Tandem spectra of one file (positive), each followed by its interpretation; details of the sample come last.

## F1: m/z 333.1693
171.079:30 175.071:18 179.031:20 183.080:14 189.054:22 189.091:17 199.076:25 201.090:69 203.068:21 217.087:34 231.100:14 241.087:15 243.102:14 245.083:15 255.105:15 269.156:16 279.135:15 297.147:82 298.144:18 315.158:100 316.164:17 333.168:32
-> Ion C19H25O5+, likely [M+H]+ of C19H24O5; structure open. RT 6.3 min.
Chance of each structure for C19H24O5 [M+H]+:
- COc1cc(O)c2c(c1)C=CCCCC(=O)CCCC(C)OC2=O 0.42
- COc1cc(O)cc2c1C(=O)OC(C)CCCC(=O)CCCC=C2 0.06
- COc1cc2c(c(OC)c1)C(=O)OC(C)CCC(=O)CCCC=C2 0.06
- other 0.46
Fragment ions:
- 171.079 C12H11O+
- 183.080 C13H11O+
- 189.054 C11H9O3+
- 189.091 C12H13O2+
- 199.076 C13H11O2+
- 201.090 C13H13O2+
- 203.068 C12H11O3+
- 217.087 C13H13O3+
- 231.100 C14H15O3+
- 243.102 C15H15O3+
- 269.156 C18H21O2+
- 279.135 C19H19O2+
- 297.147 C19H21O3+
- 315.158 C19H23O4+
- 333.168 precursor

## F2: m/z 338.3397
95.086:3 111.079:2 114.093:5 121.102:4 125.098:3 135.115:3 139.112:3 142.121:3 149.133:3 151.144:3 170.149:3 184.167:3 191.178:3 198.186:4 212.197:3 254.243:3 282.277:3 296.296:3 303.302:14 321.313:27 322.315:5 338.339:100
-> Ion C22H44NO+, likely [M+H]+ of C22H43NO; structure open. Class: Fatty Acyls. RT 9.4 min.
Fragment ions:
- 95.086 C7H11+
- 111.079 C7H11O+
- 121.102 C9H13+
- 135.115 C10H15+
- 139.112 C9H15O+
- 142.121 C8H16NO+
- 149.133 C11H17+
- 184.167 C11H22NO+
- 198.186 C12H24NO+
- 282.277 C18H36NO+
- 296.296 C19H38NO+
- 303.302 C22H39+
- 321.313 C22H41O+
- 338.339 precursor

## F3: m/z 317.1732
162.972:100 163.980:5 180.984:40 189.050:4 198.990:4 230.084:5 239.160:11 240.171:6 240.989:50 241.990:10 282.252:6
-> Not annotated. RT 4.7 min.

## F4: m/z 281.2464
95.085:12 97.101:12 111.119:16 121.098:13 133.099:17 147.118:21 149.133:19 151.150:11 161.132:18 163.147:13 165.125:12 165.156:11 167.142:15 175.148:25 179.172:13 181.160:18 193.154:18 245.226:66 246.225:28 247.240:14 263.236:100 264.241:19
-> Composition C18H33O2+; not identified further. RT 8.1 min.
Fragment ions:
- 95.085 C7H11+
- 97.101 C7H13+
- 133.099 C10H13+
- 147.118 C11H15+
- 149.133 C11H17+
- 151.150 C11H19+
- 163.147 C12H19+
- 165.125 C11H17O+
- 167.142 C11H19O+
- 181.160 C12H21O+
- 245.226 C18H29+
- 263.236 C18H31O+

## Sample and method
Study organism: Fungi
Mass spectrometer: maXis
Study design: A collection of fungal isolates from varied environments profiled by LC-MS on a maXis instrument for the GNPS platform.
Sample metadata: method: maXis
Study: Fungi Collection
Tags: Fungi
